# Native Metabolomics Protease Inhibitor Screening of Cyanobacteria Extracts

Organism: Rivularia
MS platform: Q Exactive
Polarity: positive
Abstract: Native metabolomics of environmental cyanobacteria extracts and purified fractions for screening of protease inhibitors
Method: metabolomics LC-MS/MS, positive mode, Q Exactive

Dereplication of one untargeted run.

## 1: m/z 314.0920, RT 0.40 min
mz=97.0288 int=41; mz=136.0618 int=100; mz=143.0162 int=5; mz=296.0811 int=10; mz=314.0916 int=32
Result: [M+H]+ of 5'-Deoxy-5'-(methylsulfinyl)adenosine (C11H15N5O4S); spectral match. CS(=O)CC1OC(n2cnc3c(N)ncnc32)C(O)C1O No standard was run, so an isomer is possible. Class: Nucleosides, nucleotides, and analogues / 5'-deoxyribonucleosides.
Assigned peaks: 314.0916: C11H16N5O4S+ precursor; 143.0162: C6H7O2S+; 136.0618: C5H6N5+ protonated adenine; 97.0288: C5H5O2+

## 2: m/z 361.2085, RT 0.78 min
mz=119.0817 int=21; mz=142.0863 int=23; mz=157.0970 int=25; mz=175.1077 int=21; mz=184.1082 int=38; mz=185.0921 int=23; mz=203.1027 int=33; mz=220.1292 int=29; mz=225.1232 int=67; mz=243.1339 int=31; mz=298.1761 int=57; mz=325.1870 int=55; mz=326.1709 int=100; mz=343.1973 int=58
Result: Ion C15H29N4O6+, likely [M+H]+ of C15H28N4O6; structure open. Confidence 0.99.
Assigned peaks: 343.1973: C15H27N4O5+; 326.1709: C15H24N3O5+; 325.1870: C15H25N4O4+; 298.1761: C14H24N3O4+; 243.1339: C11H19N2O4+; 225.1232: C11H17N2O3+; 220.1292: C8H18N3O4+; 203.1027: C8H15N2O4+; 185.0921: C8H13N2O3+; 184.1082: C8H14N3O2+; 175.1077: C7H15N2O3+; 157.0970: C7H13N2O2+; 142.0863: C7H12NO2+; 119.0817: C4H11N2O2+

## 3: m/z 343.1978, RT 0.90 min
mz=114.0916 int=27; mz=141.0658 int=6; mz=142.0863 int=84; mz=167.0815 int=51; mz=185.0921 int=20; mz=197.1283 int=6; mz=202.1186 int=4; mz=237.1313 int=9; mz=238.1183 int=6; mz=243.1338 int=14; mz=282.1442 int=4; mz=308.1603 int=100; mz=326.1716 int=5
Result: Composition C15H27N4O5+; not identified further. Likely class: Carboxylic acids and derivatives. Confidence 0.98.
Possible structures for C15H26N4O5 [M+H]+ (probability): CC=C(NC(=O)C(NC(=O)C(NC(C)=O)C(C)C)C(C)O)C(N)=O (in silico) (0.11); something else (0.89)
Assigned peaks: 326.1716: C15H24N3O5+; 308.1603: C15H22N3O4+; 282.1442: C13H20N3O4+; 243.1338: C11H19N2O4+; 238.1183: C11H16N3O3+; 202.1186: C8H16N3O3+; 197.1283: C10H17N2O2+; 185.0921: C8H13N2O3+; 167.0815: C8H11N2O2+; 142.0863: C7H12NO2+; 141.0658: C6H9N2O2+; 114.0916: C6H12NO+

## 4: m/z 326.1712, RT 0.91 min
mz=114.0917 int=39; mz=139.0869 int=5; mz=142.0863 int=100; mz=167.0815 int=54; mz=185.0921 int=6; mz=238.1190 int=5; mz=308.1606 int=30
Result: Composition C15H24N3O5+; not identified further. Confidence 0.98.
Assigned peaks: 308.1606: C15H22N3O4+; 238.1190: C11H16N3O3+; 185.0921: C8H13N2O3+; 167.0815: C8H11N2O2+; 142.0863: C7H12NO2+; 139.0869: C7H11N2O+; 114.0917: C6H12NO+

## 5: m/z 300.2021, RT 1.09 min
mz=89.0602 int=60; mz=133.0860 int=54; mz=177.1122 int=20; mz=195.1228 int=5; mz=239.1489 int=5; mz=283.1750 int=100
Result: [M+NH4]+ of C12H26O7: Hexaethylene glycol, OCCOCCOCCOCCOCCOCCO. Likely class: Organooxygen compounds. Confidence 0.94.
Possible structures for C12H26O7 [M+NH4]+ (probability): Hexaethylene glycol, OCCOCCOCCOCCOCCOCCO (0.94); something else (0.06)
Assigned peaks: 283.1750: C12H27O7+; 239.1489: C10H23O6+ (piece *OCCOCCOCCOCCOCCO); 195.1228: C8H19O5+ (piece *OCCOCCOCCOCCO); 133.0860: C6H13O3+ (piece *CCOCCOCCO); 89.0602: C4H9O2+ (piece *CCOCCO)

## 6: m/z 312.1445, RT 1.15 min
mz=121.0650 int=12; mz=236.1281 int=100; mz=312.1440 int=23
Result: Ion C15H22NO6+, likely [M+H]+ of C15H21NO6; structure open. Confidence 0.90.
Possible structures for C15H21NO6 [M+H]+ (probability): COC(=O)OCCN(CCOC(=O)OC)c1cccc(C)c1 (0.16); COC(=O)OCCCN(CCOC(=O)OC)c1ccccc1 (in silico) (0.10); COC(=O)OCCN(CCCOC(=O)O)c1cccc(C)c1 (in silico) (0.03); something else (0.71)
Assigned peaks: 312.1440: C15H22NO6+ precursor; 236.1281: C13H18NO3+; 121.0650: C8H9O+

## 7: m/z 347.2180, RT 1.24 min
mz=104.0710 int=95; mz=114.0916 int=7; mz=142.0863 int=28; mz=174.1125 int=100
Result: Composition C16H31N2O6+; not identified further. Likely class: Carboxylic acids and derivatives. Confidence 0.96.
Assigned peaks: 174.1125: C8H16NO3+; 142.0863: C7H12NO2+; 114.0916: C6H12NO+; 104.0710: C4H10NO2+

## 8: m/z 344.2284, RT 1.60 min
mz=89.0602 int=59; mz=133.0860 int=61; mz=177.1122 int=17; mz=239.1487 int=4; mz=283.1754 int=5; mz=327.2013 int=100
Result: [M+NH4]+ of C14H30O8: heptaethylene glycol, OCCOCCOCCOCCOCCOCCOCCO. Likely class: Organooxygen compounds. Confidence 0.95.
Possible structures for C14H30O8 [M+NH4]+ (probability): heptaethylene glycol, OCCOCCOCCOCCOCCOCCOCCO (0.95); something else (0.05)
Assigned peaks: 327.2013: C14H31O8+; 283.1754: C12H27O7+ (piece *OCCOCCOCCOCCOCCOCCO); 239.1487: C10H23O6+ (piece *OCCOCCOCCOCCOCCO); 177.1122: C8H17O4+ (piece *CCOCCOCCOCCO); 133.0860: C6H13O3+ (piece *CCOCCOCCO); 89.0602: C4H9O2+ (piece *CCOCCO)

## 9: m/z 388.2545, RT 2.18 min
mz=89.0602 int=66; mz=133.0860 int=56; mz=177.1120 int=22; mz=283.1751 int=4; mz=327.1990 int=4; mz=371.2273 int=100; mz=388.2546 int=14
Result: [M+NH4]+ of C16H34O9: Octaethylene glycol, OCCOCCOCCOCCOCCOCCOCCOCCO. Likely class: Organooxygen compounds. Confidence 0.92.
Possible structures for C16H34O9 [M+NH4]+ (probability): Octaethylene glycol, OCCOCCOCCOCCOCCOCCOCCOCCO (0.92); something else (0.08)
Assigned peaks: 388.2546: C16H38NO9+ precursor; 371.2273: C16H35O9+; 283.1751: C12H27O7+ (piece *OCCOCCOCCOCCOCCOCCO); 177.1120: C8H17O4+ (piece *CCOCCOCCOCCO); 133.0860: C6H13O3+ (piece *CCOCCOCCO); 89.0602: C4H9O2+ (piece *CCOCCO)

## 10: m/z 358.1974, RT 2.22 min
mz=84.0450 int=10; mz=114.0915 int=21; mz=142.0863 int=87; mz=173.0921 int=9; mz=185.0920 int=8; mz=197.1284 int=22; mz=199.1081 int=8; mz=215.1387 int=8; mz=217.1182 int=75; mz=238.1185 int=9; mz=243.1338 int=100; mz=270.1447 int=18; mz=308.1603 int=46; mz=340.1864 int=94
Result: Ion C16H28N3O6+, likely [M+H]+ of C16H27N3O6; structure open. Likely class: Carboxylic acids and derivatives. Confidence 0.94.
Assigned peaks: 340.1864: C16H26N3O5+; 308.1603: C15H22N3O4+; 270.1447: C12H20N3O4+; 243.1338: C11H19N2O4+; 238.1185: C11H16N3O3+; 217.1182: C9H17N2O4+; 215.1387: C10H19N2O3+; 199.1081: C9H15N2O3+; 197.1284: C10H17N2O2+; 185.0920: C8H13N2O3+; 173.0921: C7H13N2O3+; 142.0863: C7H12NO2+; 114.0915: C6H12NO+; 84.0450: C4H6NO+

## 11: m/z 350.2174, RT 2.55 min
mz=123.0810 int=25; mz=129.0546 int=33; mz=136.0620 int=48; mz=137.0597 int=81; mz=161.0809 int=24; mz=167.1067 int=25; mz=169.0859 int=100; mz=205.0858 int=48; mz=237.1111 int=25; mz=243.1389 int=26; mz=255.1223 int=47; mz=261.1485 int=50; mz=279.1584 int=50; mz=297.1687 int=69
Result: Ion C16H32NO7+, likely [M+NH4]+ of C16H28O7; structure open. Confidence 0.92.
Assigned peaks: 297.1687: C16H25O5+; 279.1584: C16H23O4+; 261.1485: C16H21O3+; 255.1223: C13H19O5+; 169.0859: C9H13O3+; 167.1067: C10H15O2+; 161.0809: C7H13O4+; 137.0597: C8H9O2+; 129.0546: C6H9O3+; 123.0810: C8H11O+

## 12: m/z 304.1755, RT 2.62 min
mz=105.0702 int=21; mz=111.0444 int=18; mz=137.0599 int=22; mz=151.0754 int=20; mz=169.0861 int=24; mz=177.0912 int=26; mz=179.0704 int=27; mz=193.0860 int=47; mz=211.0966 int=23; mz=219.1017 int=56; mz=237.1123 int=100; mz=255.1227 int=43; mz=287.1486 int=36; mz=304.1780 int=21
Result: Ion C14H26NO6+, likely [M+NH4]+ of C14H22O6; structure open. Confidence 0.99.
Assigned peaks: 304.1780: C14H26NO6+ precursor; 287.1486: C14H23O6+; 255.1227: C13H19O5+; 237.1123: C13H17O4+; 219.1017: C13H15O3+; 211.0966: C11H15O4+; 193.0860: C11H13O3+; 177.0912: C11H13O2+; 169.0861: C9H13O3+; 151.0754: C9H11O2+; 137.0599: C8H9O2+; 111.0444: C6H7O2+; 105.0702: C8H9+

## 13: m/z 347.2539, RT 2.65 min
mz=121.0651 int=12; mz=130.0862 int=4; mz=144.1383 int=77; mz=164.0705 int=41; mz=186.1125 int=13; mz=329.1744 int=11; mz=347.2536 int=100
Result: C17H35N2O5+ fits the precursor and fragments; [M+H]+ of C17H34N2O5. Structure not assigned.
Assigned peaks: 347.2536: C17H35N2O5+ precursor; 186.1125: C9H16NO3+; 164.0705: C9H10NO2+; 144.1383: C8H18NO+; 130.0862: C6H12NO2+; 121.0651: C8H9O+

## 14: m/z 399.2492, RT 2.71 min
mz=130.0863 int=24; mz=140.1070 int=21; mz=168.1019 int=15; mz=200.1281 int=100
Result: Composition C20H35N2O6+; not identified further. Likely class: Carboxylic acids and derivatives. Confidence 0.99.
Assigned peaks: 200.1281: C10H18NO3+; 168.1019: C9H14NO2+; 140.1070: C8H14NO+; 130.0863: C6H12NO2+

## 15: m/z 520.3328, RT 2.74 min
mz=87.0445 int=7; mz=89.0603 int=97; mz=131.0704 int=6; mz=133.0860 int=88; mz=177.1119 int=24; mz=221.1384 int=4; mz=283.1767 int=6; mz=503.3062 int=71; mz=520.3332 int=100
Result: Level 3: C22H46O12 | [M+NH4]+ | undecaethylene glycol or isomer | OCCOCCOCCOCCOCCOCCOCCOCCOCCOCCOCCO. Class: Organic oxygen compounds / Organooxygen compounds.
Assigned peaks: 520.3332: C22H50NO12+ precursor; 503.3062: C22H47O12+; 221.1384: C10H21O5+; 177.1119: C8H17O4+; 133.0860: C6H13O3+; 131.0704: C6H11O3+; 89.0603: C4H9O2+; 87.0445: C4H7O2+

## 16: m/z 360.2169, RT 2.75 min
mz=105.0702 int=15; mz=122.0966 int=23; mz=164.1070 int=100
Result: Composition C21H30NO4+; not identified further. Confidence 0.93.
Assigned peaks: 164.1070: C10H14NO+; 122.0966: C8H12N+; 105.0702: C8H9+

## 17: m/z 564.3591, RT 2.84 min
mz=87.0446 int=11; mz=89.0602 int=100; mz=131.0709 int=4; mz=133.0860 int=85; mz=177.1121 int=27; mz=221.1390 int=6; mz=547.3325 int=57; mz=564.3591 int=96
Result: dodecaethylene glycol, C24H50O13, [M+NH4]+, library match (level 2). SMILES OCCOCCOCCOCCOCCOCCOCCOCCOCCOCCOCCOCCO. Compound class: Organic oxygen compounds / Organooxygen compounds.
Assigned peaks: 564.3591: C24H54NO13+ precursor; 547.3325: C24H51O13+; 221.1390: C10H21O5+ (piece *CCOCCOCCOCCOCCO); 177.1121: C8H17O4+ (piece *CCOCCOCCOCCO); 133.0860: C6H13O3+ (piece *CCOCCOCCO); 131.0709: C6H11O3+; 89.0602: C4H9O2+ (piece *CCOCCO); 87.0446: C4H7O2+

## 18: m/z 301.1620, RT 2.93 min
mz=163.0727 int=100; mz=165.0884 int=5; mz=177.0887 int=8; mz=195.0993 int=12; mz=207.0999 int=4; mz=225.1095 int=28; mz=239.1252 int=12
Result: Ion C11H21N6O4+, likely [M+H]+ of C11H20N6O4; structure open. Confidence 0.94.
Possible structures (probability): COCNc1nc(N(CO)COC)nc(N(CO)COC)n1 as [M+H-H2O]+ (0.18); COCNc1nc(NC(C)=O)nc(N(COC)COC)n1 as [M+H]+ (0.07); COCN(CO)c1nc(NCO)nc(N(COC)COC)n1 as [M+H-H2O]+ (0.06); COCNc1nc(N(C)COC)nc(N(C=O)COC)n1 as [M+H]+ (0.04); something else (0.65)
Assigned peaks: 239.1252: C9H15N6O2+; 225.1095: C8H13N6O2+; 207.0999: C8H11N6O+; 195.0993: C7H11N6O+; 165.0884: C6H9N6+; 163.0727: C6H7N6+

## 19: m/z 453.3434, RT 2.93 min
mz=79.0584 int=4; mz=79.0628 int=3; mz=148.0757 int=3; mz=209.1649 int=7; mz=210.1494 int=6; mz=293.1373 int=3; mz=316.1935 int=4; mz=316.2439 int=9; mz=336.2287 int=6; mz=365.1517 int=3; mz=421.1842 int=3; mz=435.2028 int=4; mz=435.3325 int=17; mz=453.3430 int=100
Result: Unassigned.

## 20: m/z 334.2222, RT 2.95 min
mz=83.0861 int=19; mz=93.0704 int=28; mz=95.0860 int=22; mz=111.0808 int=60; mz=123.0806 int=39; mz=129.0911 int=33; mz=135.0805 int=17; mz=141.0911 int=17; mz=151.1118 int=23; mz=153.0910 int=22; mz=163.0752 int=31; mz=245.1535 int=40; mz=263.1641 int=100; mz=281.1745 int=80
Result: Ion C16H32NO6+, likely [M+NH4]+ of C16H28O6; structure open. Confidence 0.99.
Assigned peaks: 281.1745: C16H25O4+; 263.1641: C16H23O3+; 245.1535: C16H21O2+; 163.0752: C10H11O2+; 153.0910: C9H13O2+; 151.1118: C10H15O+; 141.0911: C8H13O2+; 135.0805: C9H11O+; 129.0911: C7H13O2+; 123.0806: C8H11O+; 111.0808: C7H11O+; 95.0860: C7H11+; 93.0704: C7H9+; 83.0861: C6H11+

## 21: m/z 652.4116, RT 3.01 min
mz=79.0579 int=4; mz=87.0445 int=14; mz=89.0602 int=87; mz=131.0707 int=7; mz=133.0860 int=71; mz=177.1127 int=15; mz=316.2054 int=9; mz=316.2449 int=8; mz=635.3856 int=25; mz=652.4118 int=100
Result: Tentative: HO-PEG14-OH (C28H58O15, [M+NH4]+), OCCOCCOCCOCCOCCOCCOCCOCCOCCOCCOCCOCCOCCOCCO, or a close isomer.
Assigned peaks: 652.4118: C28H62NO15+ precursor; 635.3856: C28H59O15+; 177.1127: C8H17O4+; 133.0860: C6H13O3+; 131.0707: C6H11O3+; 89.0602: C4H9O2+; 87.0445: C4H7O2+

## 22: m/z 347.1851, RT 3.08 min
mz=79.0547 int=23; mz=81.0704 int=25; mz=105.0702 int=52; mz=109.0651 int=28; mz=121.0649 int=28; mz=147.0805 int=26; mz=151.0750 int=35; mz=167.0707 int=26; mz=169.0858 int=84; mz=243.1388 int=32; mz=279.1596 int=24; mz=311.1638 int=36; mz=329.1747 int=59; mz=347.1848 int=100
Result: Composition C20H27O5+; not identified further. Confidence 0.97.
Assigned peaks: 347.1848: C20H27O5+ precursor; 329.1747: C20H25O4+; 311.1638: C20H23O3+; 279.1596: C16H23O4+; 243.1388: C16H19O2+; 169.0858: C9H13O3+; 167.0707: C9H11O3+; 151.0750: C9H11O2+; 147.0805: C10H11O+; 121.0649: C8H9O+; 109.0651: C7H9O+; 105.0702: C8H9+; 81.0704: C6H9+; 79.0547: C6H7+

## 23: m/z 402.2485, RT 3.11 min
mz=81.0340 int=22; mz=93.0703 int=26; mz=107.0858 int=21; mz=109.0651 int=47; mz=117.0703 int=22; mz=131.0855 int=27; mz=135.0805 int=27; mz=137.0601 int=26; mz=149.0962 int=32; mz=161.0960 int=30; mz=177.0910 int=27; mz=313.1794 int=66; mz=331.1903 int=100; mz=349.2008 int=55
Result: Ion C20H36NO7+, likely [M+NH4]+ of C20H32O7; structure open. Confidence 0.99.
Assigned peaks: 349.2008: C20H29O5+; 331.1903: C20H27O4+; 313.1794: C20H25O3+; 177.0910: C11H13O2+; 161.0960: C11H13O+; 149.0962: C10H13O+; 137.0601: C8H9O2+; 135.0805: C9H11O+; 131.0855: C10H11+; 117.0703: C9H9+; 109.0651: C7H9O+; 107.0858: C8H11+; 93.0703: C7H9+; 81.0340: C5H5O+

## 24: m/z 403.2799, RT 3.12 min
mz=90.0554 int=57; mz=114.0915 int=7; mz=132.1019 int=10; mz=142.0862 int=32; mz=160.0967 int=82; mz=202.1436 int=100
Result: Composition C20H39N2O6+; not identified further. Likely class: Carboxylic acids and derivatives. Confidence 0.99.
Assigned peaks: 202.1436: C10H20NO3+; 160.0967: C7H14NO3+; 142.0862: C7H12NO2+; 132.1019: C6H14NO2+; 114.0915: C6H12NO+; 90.0554: C3H8NO2+

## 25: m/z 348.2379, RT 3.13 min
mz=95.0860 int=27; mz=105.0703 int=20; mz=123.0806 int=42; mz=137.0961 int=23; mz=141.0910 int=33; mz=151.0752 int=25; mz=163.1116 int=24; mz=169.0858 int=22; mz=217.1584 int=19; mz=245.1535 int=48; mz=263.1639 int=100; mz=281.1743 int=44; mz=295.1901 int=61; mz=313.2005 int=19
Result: Ion C17H34NO6+, likely [M+NH4]+ of C17H30O6; structure open. Confidence 0.95.
Assigned peaks: 313.2005: C17H29O5+; 295.1901: C17H27O4+; 281.1743: C16H25O4+; 263.1639: C16H23O3+; 245.1535: C16H21O2+; 217.1584: C15H21O+; 169.0858: C9H13O3+; 163.1116: C11H15O+; 151.0752: C9H11O2+; 141.0910: C8H13O2+; 137.0961: C9H13O+; 123.0806: C8H11O+; 105.0703: C8H9+; 95.0860: C7H11+

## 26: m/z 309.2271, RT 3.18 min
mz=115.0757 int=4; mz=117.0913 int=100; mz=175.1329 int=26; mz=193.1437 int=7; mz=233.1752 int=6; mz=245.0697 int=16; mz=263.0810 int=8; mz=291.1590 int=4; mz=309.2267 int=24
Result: Ion C15H33O6+, likely [M+H]+ of C15H32O6; structure open. Likely class: Organooxygen compounds. Confidence 0.95.
Possible structures for C15H32O6 [M+H]+ (probability): OCCCOCCCOCCCOCCCOCCCO (0.09); PPG (5), CC(O)COC(C)COC(C)COC(C)COC(C)CO (0.06); something else (0.85)
Assigned peaks: 309.2267: C15H33O6+ precursor; 233.1752: C12H25O4+; 193.1437: C9H21O4+; 175.1329: C9H19O3+; 117.0913: C6H13O2+; 115.0757: C6H11O2+

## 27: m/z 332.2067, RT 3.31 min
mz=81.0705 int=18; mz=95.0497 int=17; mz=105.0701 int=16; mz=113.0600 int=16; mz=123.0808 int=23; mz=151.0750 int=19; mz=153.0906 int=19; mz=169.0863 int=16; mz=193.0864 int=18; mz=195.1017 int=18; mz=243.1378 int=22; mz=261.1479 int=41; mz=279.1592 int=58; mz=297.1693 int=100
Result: Composition C16H30NO6+; not identified further. Confidence 0.99.
Assigned peaks: 297.1693: C16H25O5+; 279.1592: C16H23O4+; 261.1479: C16H21O3+; 243.1378: C16H19O2+; 169.0863: C9H13O3+; 153.0906: C9H13O2+; 151.0750: C9H11O2+; 123.0808: C8H11O+; 113.0600: C6H9O2+; 105.0701: C8H9+; 95.0497: C6H7O+; 81.0705: C6H9+

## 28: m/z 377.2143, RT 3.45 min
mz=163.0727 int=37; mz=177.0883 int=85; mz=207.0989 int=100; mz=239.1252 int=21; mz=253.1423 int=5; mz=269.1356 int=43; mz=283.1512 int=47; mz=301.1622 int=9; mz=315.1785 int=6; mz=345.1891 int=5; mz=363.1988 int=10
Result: [M+H]+ of C14H28N6O6; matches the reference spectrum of COCN(CO)c1nc(N(COC)COC)nc(N(COC)COC)n1. A positional isomer or stereoisomer could give the same spectrum.
Assigned peaks: 301.1622: C11H21N6O4+; 283.1512: C11H19N6O3+; 207.0989: C8H11N6O+; 177.0883: C7H9N6+; 163.0727: C6H7N6+

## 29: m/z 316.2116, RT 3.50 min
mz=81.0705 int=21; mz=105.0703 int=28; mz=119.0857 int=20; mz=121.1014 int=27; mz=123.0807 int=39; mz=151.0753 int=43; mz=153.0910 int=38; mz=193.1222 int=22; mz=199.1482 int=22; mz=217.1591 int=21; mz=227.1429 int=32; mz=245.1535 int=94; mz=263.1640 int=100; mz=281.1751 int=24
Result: Ion C16H30NO5+, likely [M+NH4]+ of C16H26O5; structure open. Confidence 0.99.
Assigned peaks: 281.1751: C16H25O4+; 263.1640: C16H23O3+; 245.1535: C16H21O2+; 227.1429: C16H19O+; 217.1591: C15H21O+; 199.1482: C15H19+; 153.0910: C9H13O2+; 151.0753: C9H11O2+; 123.0807: C8H11O+; 121.1014: C9H13+; 119.0857: C9H11+; 105.0703: C8H9+; 81.0705: C6H9+

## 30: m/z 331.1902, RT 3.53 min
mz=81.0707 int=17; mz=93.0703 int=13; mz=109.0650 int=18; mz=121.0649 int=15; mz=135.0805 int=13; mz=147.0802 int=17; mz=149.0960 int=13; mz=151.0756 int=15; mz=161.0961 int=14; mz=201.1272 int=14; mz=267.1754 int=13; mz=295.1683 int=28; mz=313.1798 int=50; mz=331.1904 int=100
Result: Composition C20H27O4+; not identified further. Confidence 0.99.
Assigned peaks: 331.1904: C20H27O4+ precursor; 313.1798: C20H25O3+; 295.1683: C20H23O2+; 267.1754: C19H23O+; 201.1272: C14H17O+; 161.0961: C11H13O+; 151.0756: C9H11O2+; 149.0960: C10H13O+; 147.0802: C10H11O+; 135.0805: C9H11O+; 121.0649: C8H9O+; 109.0650: C7H9O+; 93.0703: C7H9+; 81.0707: C6H9+

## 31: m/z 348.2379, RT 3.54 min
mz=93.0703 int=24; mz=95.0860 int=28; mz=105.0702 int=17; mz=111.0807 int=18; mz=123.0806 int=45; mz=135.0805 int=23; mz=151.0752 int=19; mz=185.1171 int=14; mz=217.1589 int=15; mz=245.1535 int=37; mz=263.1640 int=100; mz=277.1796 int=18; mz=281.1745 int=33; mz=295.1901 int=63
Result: Ion C17H34NO6+, likely [M+NH4]+ of C17H30O6; structure open. Confidence 0.98.
Assigned peaks: 295.1901: C17H27O4+; 281.1745: C16H25O4+; 277.1796: C17H25O3+; 263.1640: C16H23O3+; 245.1535: C16H21O2+; 217.1589: C15H21O+; 185.1171: C10H17O3+; 151.0752: C9H11O2+; 135.0805: C9H11O+; 123.0806: C8H11O+; 111.0807: C7H11O+; 105.0702: C8H9+; 95.0860: C7H11+; 93.0703: C7H9+

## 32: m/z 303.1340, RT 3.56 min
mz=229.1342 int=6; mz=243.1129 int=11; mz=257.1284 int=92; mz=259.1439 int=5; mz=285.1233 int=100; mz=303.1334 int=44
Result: Ion C16H19N2O4+, likely [M+H]+ of C16H18N2O4; structure open. Confidence 0.96.
Possible structures for C16H18N2O4 [M+H]+ (probability): C=CC1=C(C)C(=CC2=C(C)C(CCC(=O)O)C(=O)N2)NC1=O (0.38); C=CC1=C(C)C(=O)NC1=CC1=C(C)C(CCC(=O)O)C(=O)N1 (0.35); something else (0.27)
Assigned peaks: 303.1334: C16H19N2O4+ precursor; 285.1233: C16H17N2O3+; 259.1439: C15H19N2O2+; 257.1284: C15H17N2O2+; 243.1129: C14H15N2O2+; 229.1342: C14H17N2O+

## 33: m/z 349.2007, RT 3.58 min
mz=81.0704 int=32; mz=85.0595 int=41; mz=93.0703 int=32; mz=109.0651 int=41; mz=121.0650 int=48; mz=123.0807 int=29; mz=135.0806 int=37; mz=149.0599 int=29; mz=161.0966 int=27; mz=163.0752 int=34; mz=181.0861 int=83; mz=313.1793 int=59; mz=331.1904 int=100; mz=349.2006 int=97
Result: Composition C20H29O5+; not identified further. Confidence 0.99.
Assigned peaks: 349.2006: C20H29O5+ precursor; 331.1904: C20H27O4+; 313.1793: C20H25O3+; 181.0861: C10H13O3+; 163.0752: C10H11O2+; 161.0966: C11H13O+; 149.0599: C9H9O2+; 135.0806: C9H11O+; 123.0807: C8H11O+; 121.0650: C8H9O+; 109.0651: C7H9O+; 93.0703: C7H9+; 81.0704: C6H9+
